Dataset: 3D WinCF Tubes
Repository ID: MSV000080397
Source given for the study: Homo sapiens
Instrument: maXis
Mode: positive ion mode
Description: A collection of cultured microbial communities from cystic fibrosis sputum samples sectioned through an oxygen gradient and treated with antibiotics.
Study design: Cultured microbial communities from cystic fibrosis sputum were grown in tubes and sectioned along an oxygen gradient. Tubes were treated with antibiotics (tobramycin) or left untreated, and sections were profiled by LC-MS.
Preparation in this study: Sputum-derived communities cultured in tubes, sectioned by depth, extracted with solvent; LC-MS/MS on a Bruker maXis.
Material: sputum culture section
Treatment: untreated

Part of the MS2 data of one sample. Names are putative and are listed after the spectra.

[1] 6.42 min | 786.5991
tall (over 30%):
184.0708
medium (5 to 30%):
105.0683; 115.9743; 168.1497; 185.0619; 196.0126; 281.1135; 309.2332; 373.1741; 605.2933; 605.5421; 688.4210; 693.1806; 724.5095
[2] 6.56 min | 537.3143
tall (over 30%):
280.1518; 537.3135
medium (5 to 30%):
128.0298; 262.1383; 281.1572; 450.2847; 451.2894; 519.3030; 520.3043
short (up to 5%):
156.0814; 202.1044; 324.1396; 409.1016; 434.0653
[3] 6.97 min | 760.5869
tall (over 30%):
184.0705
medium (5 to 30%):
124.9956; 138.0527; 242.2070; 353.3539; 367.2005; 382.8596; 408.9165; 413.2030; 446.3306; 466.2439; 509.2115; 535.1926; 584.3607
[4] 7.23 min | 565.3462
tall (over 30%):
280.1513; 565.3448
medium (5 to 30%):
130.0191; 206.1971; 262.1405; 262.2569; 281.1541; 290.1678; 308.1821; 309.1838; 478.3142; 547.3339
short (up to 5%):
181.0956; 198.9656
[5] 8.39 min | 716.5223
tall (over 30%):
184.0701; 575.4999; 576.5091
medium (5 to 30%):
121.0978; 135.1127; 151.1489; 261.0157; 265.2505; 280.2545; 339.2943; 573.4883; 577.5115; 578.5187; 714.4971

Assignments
1 (786.5991): [M+H]+ of PC 36:2, C44H84NO8P (rule-based lipid annotation).
Assigned peaks: 373.1741 = C18H30O6P+; 281.1135 = C11H22O6P+; 105.0683 = C8H9+
2 (537.3143): Ion formula C26H46N2NaO8+; adduct and structure open.
Assigned peaks: 537.3135 = C26H46N2NaO8+ precursor; 519.3030 = C26H44N2NaO7+ loss of H2O; 324.1396 = C14H23NNaO6+; 262.1383 = C13H21NNaO3+; 202.1044 = C7H17NNaO4+; 156.0814 = C11H10N+
3 (760.5869): [M+H]+ of PC 34:1, C42H82NO8P (rule-based lipid annotation).
Assigned peaks: 367.2005 = C20H32O4P+
4 (565.3462): C28H50N2NaO8+; most likely C28H50N2O8 as [M+Na]+. No structure assigned. Another ion of the same compound would help confirm this. Estimated probability 0.93.
Assigned peaks: 565.3448 = C28H50N2NaO8+ precursor; 547.3339 = C28H48N2NaO7+ loss of H2O
5 (716.5223): Ion formula C39H75NO8P+; adduct and structure open. Likely class: Glycerophospholipids.
Assigned peaks: 576.5091 = C33H71NO4P+; 575.4999 = C37H67O4+; 573.4883 = C37H65O4+; 265.2505 = C18H33O+; 151.1489 = C11H19+
